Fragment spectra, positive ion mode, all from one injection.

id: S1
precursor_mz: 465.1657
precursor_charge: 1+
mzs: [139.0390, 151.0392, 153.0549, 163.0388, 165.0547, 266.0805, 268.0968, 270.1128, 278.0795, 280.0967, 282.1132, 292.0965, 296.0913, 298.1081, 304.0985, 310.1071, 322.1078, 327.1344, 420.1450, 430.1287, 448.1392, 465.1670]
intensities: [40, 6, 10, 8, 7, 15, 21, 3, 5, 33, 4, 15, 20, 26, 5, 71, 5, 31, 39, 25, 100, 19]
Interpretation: Ion C25H25N2O7+, likely [M+H]+ of C25H24N2O7; structure open. (p = 0.92). tR 3.3 min.
Fragment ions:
- 139.0390 = C7H7O3+
- 151.0392 = C8H7O3+
- 153.0549 = C8H9O3+
- 163.0388 = C9H7O3+
- 165.0547 = C9H9O3+
- 266.0805 = C16H12NO3+ (loss of C9H13NO4)
- 268.0968 = C16H14NO3+ (loss of C9H11NO4)
- 280.0967 = C17H14NO3+ (loss of C8H11NO4)
- 292.0965 = C18H14NO3+ (loss of C7H11NO4)
- 296.0913 = C17H14NO4+ (loss of C8H11NO3)
- 298.1081 = C17H16NO4+ (loss of C8H9NO3)
- 304.0985 = C19H14NO3+ (loss of C6H11NO4)
- 310.1071 = C18H16NO4+ (loss of C7H9NO3)
- 322.1078 = C19H16NO4+ (loss of C6H9NO3)
- 327.1344 = C18H19N2O4+ (loss of C7H6O3)
- 420.1450 = C24H22NO6+ (loss of CH3NO)
- 430.1287 = C25H20NO6+ (loss of H2O + NH3)
- 448.1392 = C25H22NO7+ (loss of NH3)
- 465.1670 = precursor

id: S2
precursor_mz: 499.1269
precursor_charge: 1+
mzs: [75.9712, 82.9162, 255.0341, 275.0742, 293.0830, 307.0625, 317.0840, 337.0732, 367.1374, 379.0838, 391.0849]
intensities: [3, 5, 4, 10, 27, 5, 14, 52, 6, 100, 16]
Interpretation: Level 4: C22H27O11S+. tR 3.4 min.
Fragment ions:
- 255.0341 = C7H11O10+
- 275.0742 = C15H15O3S+
- 293.0830 = C15H17O4S+
- 307.0625 = C15H15O5S+ (loss of C7H12O6)
- 317.0840 = C17H17O4S+ (loss of C5H10O7)
- 337.0732 = C16H17O6S+ (loss of C6H10O5)
- 367.1374 = C18H23O8+ (loss of C4H4O3S)
- 379.0838 = C18H19O7S+ (loss of C4H8O4)
- 391.0849 = C19H19O7S+ (loss of C3H8O4)

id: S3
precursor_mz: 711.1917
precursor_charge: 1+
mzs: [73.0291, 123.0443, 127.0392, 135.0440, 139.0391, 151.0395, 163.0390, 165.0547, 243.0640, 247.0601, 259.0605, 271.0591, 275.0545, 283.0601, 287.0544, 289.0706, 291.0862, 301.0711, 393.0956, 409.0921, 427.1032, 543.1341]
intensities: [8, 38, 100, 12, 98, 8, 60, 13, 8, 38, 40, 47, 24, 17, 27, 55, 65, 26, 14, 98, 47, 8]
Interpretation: Ion C35H35O16+, likely [M+H]+ of C35H34O16; structure open. (p = 0.95). tR 3.4 min.
Fragment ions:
- 73.0291 = C3H5O2+
- 123.0443 = C7H7O2+
- 127.0392 = C6H7O3+
- 135.0440 = C8H7O2+
- 139.0391 = C7H7O3+
- 151.0395 = C8H7O3+
- 163.0390 = C9H7O3+
- 165.0547 = C9H9O3+
- 247.0601 = C13H11O5+
- 259.0605 = C14H11O5+
- 271.0591 = C15H11O5+
- 275.0545 = C14H11O6+
- 283.0601 = C16H11O5+
- 287.0544 = C15H11O6+
- 289.0706 = C15H13O6+
- 291.0862 = C15H15O6+
- 301.0711 = C16H13O6+
- 393.0956 = C22H17O7+
- 409.0921 = C22H17O8+
- 427.1032 = C22H19O9+
- 543.1341 = C23H27O15+ (loss of C12H8O)
Possible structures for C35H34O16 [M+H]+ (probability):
- Oc1cc(O)c2c(c1)OC(c1ccc(O)c(O)c1)C(OC1OCC(O)C(O)C1O)C2c1c(O)cc(O)c2c1OC(c1ccc(O)c(O)c1)C(O)C2 (in silico): 16%
- Oc1cc(O)c2c(c1)OC(c1ccc(O)c(O)c1)C(O)C2c1c(OC2OCC(O)C(O)C2O)cc(O)c2c1OC(c1ccc(O)c(O)c1)C(O)C2: 6%
- something else: 78%

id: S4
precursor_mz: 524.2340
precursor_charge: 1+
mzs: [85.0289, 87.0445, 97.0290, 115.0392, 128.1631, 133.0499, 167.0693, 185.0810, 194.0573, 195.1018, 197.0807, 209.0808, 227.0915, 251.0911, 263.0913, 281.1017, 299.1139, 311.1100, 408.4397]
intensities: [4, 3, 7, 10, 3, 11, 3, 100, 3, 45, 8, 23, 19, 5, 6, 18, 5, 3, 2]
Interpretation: Ion C22H38NO13+, likely [M+NH4]+ of C22H34O13; structure open. (p = 0.97). tR 3.7 min.
Fragment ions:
- 85.0289 = C4H5O2+
- 97.0290 = C5H5O2+
- 115.0392 = C5H7O3+
- 133.0499 = C5H9O4+
- 185.0810 = C9H13O4+
- 195.1018 = C11H15O3+
- 197.0807 = C10H13O4+
- 209.0808 = C11H13O4+
- 227.0915 = C11H15O5+
- 251.0911 = C13H15O5+
- 263.0913 = C14H15O5+
- 281.1017 = C14H17O6+
- 299.1139 = C14H19O7+

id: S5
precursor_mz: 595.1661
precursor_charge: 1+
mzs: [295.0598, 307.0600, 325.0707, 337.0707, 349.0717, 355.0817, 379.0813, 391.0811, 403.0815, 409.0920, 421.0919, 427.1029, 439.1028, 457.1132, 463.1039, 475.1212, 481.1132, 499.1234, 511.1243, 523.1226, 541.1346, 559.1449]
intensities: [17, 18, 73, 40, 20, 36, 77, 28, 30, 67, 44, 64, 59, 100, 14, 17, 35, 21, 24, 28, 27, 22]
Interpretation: Level 2: Vicenin 2 | C27H30O15 | [M+H]+ | O=c1cc(-c2ccc(O)cc2)oc2c(C3OC(CO)C(O)C(O)C3O)c(O)c(C3OC(CO)C(O)C(O)C3O)c(O)c12. tR 3.8 min.
Fragment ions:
- 295.0598 = C17H11O5+
- 307.0600 = C18H11O5+
- 325.0707 = C18H13O6+
- 337.0707 = C19H13O6+
- 355.0817 = C19H15O7+
- 427.1029 = C22H19O9+ (loss of C5H12O6)
- 457.1132 = C23H21O10+ (loss of C4H10O5)
- 463.1039 = C25H19O9+ (loss of C2H12O6)
- 481.1132 = C25H21O10+ (loss of C2H10O5)
- 499.1234 = C25H23O11+ (loss of C2H8O4)
- 511.1243 = C26H23O11+ (loss of CH8O4)
- 523.1226 = C27H23O11+ (loss of H8O4)
- 541.1346 = C27H25O12+ (loss of 3 H2O)
- 559.1449 = C27H27O13+ (loss of 2 H2O)

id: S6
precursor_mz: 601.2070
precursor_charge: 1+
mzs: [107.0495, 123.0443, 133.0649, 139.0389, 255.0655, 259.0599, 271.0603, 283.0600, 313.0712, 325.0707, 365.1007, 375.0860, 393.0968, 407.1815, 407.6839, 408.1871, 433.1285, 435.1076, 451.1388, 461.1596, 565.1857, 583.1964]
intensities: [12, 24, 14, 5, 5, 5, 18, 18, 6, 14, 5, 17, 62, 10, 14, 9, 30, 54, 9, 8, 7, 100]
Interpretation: Ion C34H33O10+, likely [M+H]+ of C34H32O10; structure open. (p = 0.91). tR 3.9 min.
Fragment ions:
- 107.0495 = C7H7O+
- 123.0443 = C7H7O2+
- 133.0649 = C9H9O+
- 139.0389 = C7H7O3+
- 255.0655 = C15H11O4+
- 259.0599 = C14H11O5+
- 271.0603 = C15H11O5+
- 283.0600 = C16H11O5+
- 313.0712 = C17H13O6+
- 325.0707 = C18H13O6+
- 365.1007 = C21H17O6+
- 375.0860 = C22H15O6+
- 393.0968 = C22H17O7+
- 407.1815 = C32H23+ (loss of C2H10O10)
- 433.1285 = C25H21O7+ (loss of C9H12O3)
- 435.1076 = C24H19O8+ (loss of C10H14O2)
- 451.1388 = C25H23O8+ (loss of C9H10O2)
- 461.1596 = C27H25O7+ (loss of C7H8O3)
- 565.1857 = C34H29O8+ (loss of 2 H2O)
- 583.1964 = C34H31O9+ (loss of H2O)

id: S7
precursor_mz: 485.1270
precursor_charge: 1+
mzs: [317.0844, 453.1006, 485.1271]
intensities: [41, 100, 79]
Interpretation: Ion C19H26NaO13+, likely [M+Na]+ of C19H26O13; structure open. (p = 0.96). tR 4.0 min.
Fragment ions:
- 317.0844 = C11H18NaO9+ (loss of C8H8O4)
- 453.1006 = C18H22NaO12+ (loss of CH4O)
- 485.1271 = precursor

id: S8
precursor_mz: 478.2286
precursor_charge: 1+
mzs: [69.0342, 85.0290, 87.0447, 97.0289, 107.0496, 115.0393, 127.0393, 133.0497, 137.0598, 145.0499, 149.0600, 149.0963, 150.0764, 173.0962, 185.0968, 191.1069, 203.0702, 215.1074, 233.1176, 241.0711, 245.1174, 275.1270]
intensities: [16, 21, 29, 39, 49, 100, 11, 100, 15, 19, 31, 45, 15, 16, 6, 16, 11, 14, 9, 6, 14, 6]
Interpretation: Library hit: CC(CCc1ccc(O)cc1)OC1OC(COC2OCC(O)(CO)C2O)C(O)C(O)C1O; C21H32O11; [M+NH4]+. Stereochemistry is not determined. tR 4.0 min.
Fragment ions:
- 69.0342 = C4H5O+
- 85.0290 = C4H5O2+
- 87.0447 = C4H7O2+
- 97.0289 = C5H5O2+
- 107.0496 = C7H7O+
- 115.0393 = C5H7O3+
- 127.0393 = C6H7O3+
- 133.0497 = C5H9O4+
- 145.0499 = C6H9O4+
- 149.0600 = C9H9O2+
- 149.0963 = C10H13O+
- 150.0764 = C5H12NO4+
- 173.0962 = C12H13O+
- 185.0968 = C13H13O+
- 191.1069 = C12H15O2+
- 203.0702 = C12H11O3+
- 215.1074 = C14H15O2+
- 233.1176 = C14H17O3+
- 241.0711 = C11H13O6+
- 245.1174 = C15H17O3+

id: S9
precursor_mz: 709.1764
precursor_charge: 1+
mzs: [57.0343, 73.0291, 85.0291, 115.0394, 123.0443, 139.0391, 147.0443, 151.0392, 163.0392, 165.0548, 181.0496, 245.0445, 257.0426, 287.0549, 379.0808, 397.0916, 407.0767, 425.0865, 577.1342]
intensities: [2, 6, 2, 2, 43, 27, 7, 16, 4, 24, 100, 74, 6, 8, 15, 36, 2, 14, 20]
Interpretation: Ion C35H33O16+, likely [M+H]+ of C35H32O16; structure open. (p = 0.94). tR 4.1 min.
Fragment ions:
- 73.0291 = C3H5O2+
- 123.0443 = C7H7O2+
- 139.0391 = C7H7O3+
- 147.0443 = C9H7O2+
- 151.0392 = C8H7O3+
- 163.0392 = C9H7O3+
- 165.0548 = C9H9O3+
- 181.0496 = C9H9O4+
- 245.0445 = C13H9O5+
- 287.0549 = C15H11O6+
- 379.0808 = C21H15O7+
- 397.0916 = C21H17O8+
- 425.0865 = C22H17O9+
- 577.1342 = C30H25O12+ (loss of C5H8O4)

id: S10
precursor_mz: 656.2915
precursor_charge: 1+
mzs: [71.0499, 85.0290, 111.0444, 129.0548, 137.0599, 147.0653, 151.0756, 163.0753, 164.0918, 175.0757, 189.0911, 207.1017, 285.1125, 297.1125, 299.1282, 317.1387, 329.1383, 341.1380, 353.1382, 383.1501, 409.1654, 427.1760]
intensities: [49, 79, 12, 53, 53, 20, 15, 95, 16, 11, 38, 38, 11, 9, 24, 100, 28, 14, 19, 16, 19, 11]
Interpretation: Ion C31H46NO14+, likely [M+NH4]+ of C31H42O14; structure open. (p = 0.99). tR 4.1 min.
Fragment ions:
- 71.0499 = C4H7O+
- 85.0290 = C4H5O2+
- 111.0444 = C6H7O2+
- 129.0548 = C6H9O3+
- 137.0599 = C8H9O2+
- 147.0653 = C6H11O4+
- 151.0756 = C9H11O2+
- 163.0753 = C10H11O2+
- 164.0918 = C6H14NO4+
- 175.0757 = C11H11O2+
- 189.0911 = C12H13O2+
- 207.1017 = C12H15O3+
- 285.1125 = C17H17O4+
- 297.1125 = C18H17O4+
- 299.1282 = C18H19O4+
- 317.1387 = C18H21O5+
- 329.1383 = C19H21O5+
- 341.1380 = C20H21O5+
- 353.1382 = C21H21O5+

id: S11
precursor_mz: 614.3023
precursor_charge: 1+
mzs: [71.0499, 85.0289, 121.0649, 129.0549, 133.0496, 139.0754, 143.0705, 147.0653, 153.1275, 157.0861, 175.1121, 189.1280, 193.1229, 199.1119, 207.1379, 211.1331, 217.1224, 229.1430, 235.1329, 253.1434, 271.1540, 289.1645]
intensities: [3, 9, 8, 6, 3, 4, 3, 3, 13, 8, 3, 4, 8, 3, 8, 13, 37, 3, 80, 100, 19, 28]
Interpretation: Ion C26H48NO15+, likely [M+NH4]+ of C26H44O15; structure open. (p = 0.97). tR 4.2 min.
Fragment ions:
- 85.0289 = C4H5O2+
- 121.0649 = C8H9O+
- 129.0549 = C6H9O3+
- 153.1275 = C10H17O+
- 157.0861 = C8H13O3+
- 193.1229 = C12H17O2+
- 207.1379 = C13H19O2+
- 211.1331 = C12H19O3+
- 217.1224 = C14H17O2+
- 235.1329 = C14H19O3+
- 253.1434 = C14H21O4+
- 271.1540 = C14H23O5+
- 289.1645 = C14H25O6+

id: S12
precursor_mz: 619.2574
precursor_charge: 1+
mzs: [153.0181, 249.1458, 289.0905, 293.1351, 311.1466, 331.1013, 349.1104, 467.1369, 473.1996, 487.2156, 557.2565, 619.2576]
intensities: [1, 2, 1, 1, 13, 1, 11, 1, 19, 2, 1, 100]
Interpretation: Ion C26H44NaO15+, likely [M+Na]+ of C26H44O15; structure open. Class: Fatty Acyls. (p = 0.95). tR 4.2 min.
Fragment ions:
- 153.0181 = C7H5O4+
- 249.1458 = C13H22NaO3+
- 289.0905 = C10H18NaO8+
- 293.1351 = C14H22NaO5+
- 311.1466 = C14H24NaO6+
- 349.1104 = C12H22NaO10+
- 473.1996 = C20H34NaO11+ (loss of C6H10O4)
- 487.2156 = C21H36NaO11+ (loss of C5H8O4)
- 619.2576 = precursor

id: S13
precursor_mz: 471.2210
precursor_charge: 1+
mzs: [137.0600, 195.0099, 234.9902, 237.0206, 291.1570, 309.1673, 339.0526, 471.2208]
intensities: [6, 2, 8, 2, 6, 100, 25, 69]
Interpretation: Ion C21H36NaO10+, likely [M+Na]+ of C21H36O10; structure open. (p = 0.96). tR 4.2 min.
Fragment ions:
- 137.0600 = C8H9O2+
- 291.1570 = C15H24NaO4+ (loss of C6H12O6)
- 309.1673 = C15H26NaO5+ (loss of C6H10O5)
- 471.2208 = precursor

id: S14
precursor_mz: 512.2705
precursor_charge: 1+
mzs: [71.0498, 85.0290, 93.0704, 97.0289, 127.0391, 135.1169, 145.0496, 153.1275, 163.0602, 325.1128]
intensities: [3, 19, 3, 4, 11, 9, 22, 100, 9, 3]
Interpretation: Ion C22H42NO12+, likely [M+NH4]+ of C22H38O12; structure open. (p = 0.99). tR 4.3 min.
Fragment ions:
- 85.0290 = C4H5O2+
- 127.0391 = C6H7O3+
- 135.1169 = C10H15+
- 145.0496 = C6H9O4+
- 153.1275 = C10H17O+
- 163.0602 = C6H11O5+

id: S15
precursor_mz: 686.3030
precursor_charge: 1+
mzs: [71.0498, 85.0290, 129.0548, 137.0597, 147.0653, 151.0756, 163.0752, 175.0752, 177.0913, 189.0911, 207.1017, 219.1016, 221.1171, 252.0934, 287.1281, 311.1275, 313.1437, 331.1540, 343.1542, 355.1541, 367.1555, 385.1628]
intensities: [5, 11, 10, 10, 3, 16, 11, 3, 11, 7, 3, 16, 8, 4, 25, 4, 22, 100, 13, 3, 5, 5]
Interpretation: Ion C32H48NO15+, likely [M+NH4]+ of C32H44O15; structure open. (p = 0.99). tR 4.3 min.
Fragment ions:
- 71.0498 = C4H7O+
- 85.0290 = C4H5O2+
- 129.0548 = C6H9O3+
- 137.0597 = C8H9O2+
- 151.0756 = C9H11O2+
- 163.0752 = C10H11O2+
- 177.0913 = C11H13O2+
- 189.0911 = C12H13O2+
- 219.1016 = C13H15O3+
- 221.1171 = C13H17O3+
- 287.1281 = C17H19O4+
- 311.1275 = C19H19O4+
- 313.1437 = C19H21O4+
- 331.1540 = C19H23O5+
- 343.1542 = C20H23O5+
- 367.1555 = C22H23O5+
Possible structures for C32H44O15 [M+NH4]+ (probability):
- COc1cc(C2Oc3c(OC)cc(CCCO)cc3C2COC2OC(COC3OC(C)C(O)C(O)C3O)C(O)C(O)C2O)ccc1O: 11%
- COc1cc(C2Oc3c(OC)cc(CCCOC4OC(CO)C(O)C(O)C4O)cc3C2COC2OC(C)C(O)C(O)C2O)ccc1O: 5%
- COc1cc(C2Oc3c(OC)cc(CCCO)cc3C2COC2OC(CO)C(O)C(O)C2O)ccc1OC1OC(C)C(O)C(O)C1O (in silico): 5%
- something else: 79%

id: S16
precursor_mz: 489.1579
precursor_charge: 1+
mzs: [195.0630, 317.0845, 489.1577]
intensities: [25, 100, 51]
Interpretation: Ion C19H30NaO13+, likely [M+Na]+ of C19H30O13; structure open. (p = 0.97). tR 4.3 min.
Fragment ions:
- 195.0630 = C8H12NaO4+
- 317.0845 = C11H18NaO9+ (loss of C8H12O4)
- 489.1577 = precursor

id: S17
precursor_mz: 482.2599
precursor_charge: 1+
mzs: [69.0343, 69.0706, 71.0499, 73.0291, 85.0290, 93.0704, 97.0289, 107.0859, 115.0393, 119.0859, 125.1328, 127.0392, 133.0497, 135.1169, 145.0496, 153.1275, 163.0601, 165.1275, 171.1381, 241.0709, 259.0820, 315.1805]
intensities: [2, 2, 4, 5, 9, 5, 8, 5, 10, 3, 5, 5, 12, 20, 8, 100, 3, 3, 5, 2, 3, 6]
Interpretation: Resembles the [M+NH4]+ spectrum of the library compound (CC(O)C=CC1C(C)CC(OC2OC(COC3OCC(O)(CO)C3O)C(O)C(O)C2O)CC1(C)C, m/z 524.3065); the precursor differs by -C3H6. Likely C21H36O11, observed as [M+NH4]+. The scaffold is a hypothesis. tR 4.3 min.
Fragment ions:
- 69.0343 = C4H5O+
- 69.0706 = C5H9+
- 85.0290 = C4H5O2+
- 93.0704 = C7H9+
- 97.0289 = C5H5O2+
- 107.0859 = C8H11+
- 115.0393 = C5H7O3+
- 127.0392 = C6H7O3+
- 133.0497 = C5H9O4+
- 135.1169 = C10H15+
- 145.0496 = C6H9O4+
- 153.1275 = C10H17O+
- 163.0601 = C6H11O5+
- 171.1381 = C10H19O2+
- 241.0709 = C11H13O6+
- 259.0820 = C11H15O7+
- 315.1805 = C16H27O6+ (loss of C5H13NO5)

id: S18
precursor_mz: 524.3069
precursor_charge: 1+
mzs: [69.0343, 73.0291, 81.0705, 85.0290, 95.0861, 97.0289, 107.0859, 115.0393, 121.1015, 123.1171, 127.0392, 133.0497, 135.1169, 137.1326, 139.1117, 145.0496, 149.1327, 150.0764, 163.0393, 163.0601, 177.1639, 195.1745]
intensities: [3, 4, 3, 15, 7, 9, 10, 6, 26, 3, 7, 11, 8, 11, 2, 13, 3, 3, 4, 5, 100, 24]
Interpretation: Ion C24H46NO11+, likely [M+NH4]+ of C24H42O11; structure open. (p = 0.97). tR 4.3 min.
Fragment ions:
- 73.0291 = C3H5O2+
- 85.0290 = C4H5O2+
- 95.0861 = C7H11+
- 97.0289 = C5H5O2+
- 107.0859 = C8H11+
- 115.0393 = C5H7O3+
- 121.1015 = C9H13+
- 127.0392 = C6H7O3+
- 133.0497 = C5H9O4+
- 135.1169 = C10H15+
- 137.1326 = C10H17+
- 145.0496 = C6H9O4+
- 163.0601 = C6H11O5+
- 177.1639 = C13H21+
- 195.1745 = C13H23O+

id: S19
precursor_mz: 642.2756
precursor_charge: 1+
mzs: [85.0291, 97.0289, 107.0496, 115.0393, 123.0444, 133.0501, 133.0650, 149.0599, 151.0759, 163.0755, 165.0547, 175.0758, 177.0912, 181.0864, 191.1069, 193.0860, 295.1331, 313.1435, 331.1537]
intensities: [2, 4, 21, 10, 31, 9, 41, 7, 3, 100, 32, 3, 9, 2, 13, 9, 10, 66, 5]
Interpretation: Ion C30H44NO14+, likely [M+NH4]+ of C30H40O14; structure open. Class: Diarylheptanoids. (p = 0.99). tR 4.5 min.
Fragment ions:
- 107.0496 = C7H7O+
- 115.0393 = C5H7O3+
- 123.0444 = C7H7O2+
- 133.0501 = C5H9O4+
- 133.0650 = C9H9O+
- 149.0599 = C9H9O2+
- 163.0755 = C10H11O2+
- 165.0547 = C9H9O3+
- 177.0912 = C11H13O2+
- 191.1069 = C12H15O2+
- 193.0860 = C11H13O3+
- 295.1331 = C19H19O3+
- 313.1435 = C19H21O4+
- 331.1537 = C19H23O5+

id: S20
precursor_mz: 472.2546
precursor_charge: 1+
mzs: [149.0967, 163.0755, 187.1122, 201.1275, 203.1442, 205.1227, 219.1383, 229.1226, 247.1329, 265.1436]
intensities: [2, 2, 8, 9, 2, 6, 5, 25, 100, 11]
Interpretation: Ion C23H38NO9+, likely [M+NH4]+ of C23H34O9; structure open. (p = 0.97). tR 4.6 min.
Fragment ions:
- 187.1122 = C13H15O+
- 201.1275 = C14H17O+
- 205.1227 = C13H17O2+
- 219.1383 = C14H19O2+
- 229.1226 = C15H17O2+
- 247.1329 = C15H19O3+
- 265.1436 = C15H21O4+

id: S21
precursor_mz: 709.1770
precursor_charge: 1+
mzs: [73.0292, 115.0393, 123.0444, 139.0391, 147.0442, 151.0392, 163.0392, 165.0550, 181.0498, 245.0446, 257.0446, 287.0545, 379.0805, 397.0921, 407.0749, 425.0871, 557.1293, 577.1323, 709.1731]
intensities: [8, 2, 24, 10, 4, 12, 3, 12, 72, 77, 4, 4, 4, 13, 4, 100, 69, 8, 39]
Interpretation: Ion C35H33O16+, likely [M+H]+ of C35H32O16; structure open. (p = 0.95). tR 4.6 min.
Fragment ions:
- 73.0292 = C3H5O2+
- 123.0444 = C7H7O2+
- 139.0391 = C7H7O3+
- 151.0392 = C8H7O3+
- 165.0550 = C9H9O3+
- 181.0498 = C9H9O4+
- 245.0446 = C13H9O5+
- 257.0446 = C14H9O5+
- 287.0545 = C15H11O6+
- 379.0805 = C21H15O7+
- 397.0921 = C21H17O8+
- 407.0749 = C22H15O8+
- 425.0871 = C22H17O9+
- 557.1293 = C27H25O13+ (loss of C8H8O3)
- 577.1323 = C30H25O12+ (loss of C5H8O4)
- 709.1731 = precursor

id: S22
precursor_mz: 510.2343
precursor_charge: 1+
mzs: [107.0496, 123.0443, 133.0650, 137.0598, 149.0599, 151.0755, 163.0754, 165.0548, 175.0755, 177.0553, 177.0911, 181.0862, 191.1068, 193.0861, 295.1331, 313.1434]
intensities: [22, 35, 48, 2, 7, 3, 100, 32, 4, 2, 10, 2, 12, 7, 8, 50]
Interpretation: Level 3: related to the [M+NH4]+ ion of Hirsutanonol5-O-glucoside, O=C(CCc1ccc(O)c(O)c1)CC(CCc1ccc(O)c(O)c1)OC1OC(CO)C(O)C(O)C1O, with -O (-15.9949 Da). Likely C25H32O10, observed as [M+NH4]+. The formula is firmer than the structure. tR 4.7 min.
Fragment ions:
- 107.0496 = C7H7O+
- 123.0443 = C7H7O2+
- 133.0650 = C9H9O+
- 137.0598 = C8H9O2+
- 149.0599 = C9H9O2+
- 151.0755 = C9H11O2+
- 163.0754 = C10H11O2+
- 165.0548 = C9H9O3+
- 175.0755 = C11H11O2+
- 177.0911 = C11H13O2+
- 181.0862 = C10H13O3+
- 191.1068 = C12H15O2+
- 193.0861 = C11H13O3+
- 313.1434 = C19H21O4+ (loss of C6H15NO6)

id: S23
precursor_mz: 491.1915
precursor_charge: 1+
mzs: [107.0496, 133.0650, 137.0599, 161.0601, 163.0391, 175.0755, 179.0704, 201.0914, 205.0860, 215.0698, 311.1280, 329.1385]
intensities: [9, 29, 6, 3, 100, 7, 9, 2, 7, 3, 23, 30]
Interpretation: Ion C25H31O10+, likely [M+H]+ of C25H30O10; structure open. (p = 0.99). tR 4.7 min.
Fragment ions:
- 107.0496 = C7H7O+
- 133.0650 = C9H9O+
- 137.0599 = C8H9O2+
- 163.0391 = C9H7O3+
- 175.0755 = C11H11O2+
- 179.0704 = C10H11O3+
- 205.0860 = C12H13O3+
- 311.1280 = C19H19O4+ (loss of C6H12O6)
- 329.1385 = C19H21O5+ (loss of C6H10O5)

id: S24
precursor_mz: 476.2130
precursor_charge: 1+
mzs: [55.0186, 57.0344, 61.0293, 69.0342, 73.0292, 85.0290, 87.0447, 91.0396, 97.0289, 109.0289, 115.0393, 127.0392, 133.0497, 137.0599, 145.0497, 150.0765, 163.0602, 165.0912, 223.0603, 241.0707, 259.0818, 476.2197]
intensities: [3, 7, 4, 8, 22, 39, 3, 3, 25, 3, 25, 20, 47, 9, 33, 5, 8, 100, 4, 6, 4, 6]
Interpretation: Ion C21H34NO11+, likely [M+NH4]+ of C21H30O11; structure open. (p = 1.00). tR 4.8 min.
Fragment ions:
- 57.0344 = C3H5O+
- 69.0342 = C4H5O+
- 73.0292 = C3H5O2+
- 85.0290 = C4H5O2+
- 97.0289 = C5H5O2+
- 115.0393 = C5H7O3+
- 127.0392 = C6H7O3+
- 133.0497 = C5H9O4+
- 137.0599 = C8H9O2+
- 145.0497 = C6H9O4+
- 150.0765 = C5H12NO4+
- 163.0602 = C6H11O5+
- 165.0912 = C10H13O2+
- 223.0603 = C11H11O5+
- 241.0707 = C11H13O6+
Possible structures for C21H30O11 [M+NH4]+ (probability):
- Gein, C=CCc1ccc(OC2OC(COC3OCC(O)C(O)C3O)C(O)C(O)C2O)c(OC)c1: 44%
- something else: 56%

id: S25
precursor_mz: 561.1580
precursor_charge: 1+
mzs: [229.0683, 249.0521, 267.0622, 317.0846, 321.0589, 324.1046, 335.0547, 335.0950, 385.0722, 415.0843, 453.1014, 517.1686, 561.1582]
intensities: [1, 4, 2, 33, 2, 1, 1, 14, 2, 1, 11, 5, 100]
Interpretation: Ion C25H30NaO13+, likely [M+Na]+ of C25H30O13; structure open. (p = 0.99). tR 4.8 min.
Fragment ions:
- 249.0521 = C14H10NaO3+
- 267.0622 = C14H12NaO4+
- 317.0846 = C11H18NaO9+
- 321.0589 = C13H14NaO8+
- 335.0950 = C11H20NaO10+
- 517.1686 = C24H30NaO11+ (loss of CO2)
- 561.1582 = precursor
Possible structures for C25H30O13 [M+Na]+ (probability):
- O=C(OCc1ccccc1)c1c(O)cccc1OC1OC(COC2OCC(O)C(O)C2O)C(O)C(O)C1O (in silico): 15%
- O=C(OCc1ccccc1)c1c(O)cccc1OC1OC(COC2OCC(O)(CO)C2O)C(O)C(O)C1O: 8%
- something else: 77%

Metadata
Organism or sample type: Betula populifolia
Mass spectrometer: Orbitrap Fusion
Setting: botanical garden, adult live plants
Material: stem
Dataset: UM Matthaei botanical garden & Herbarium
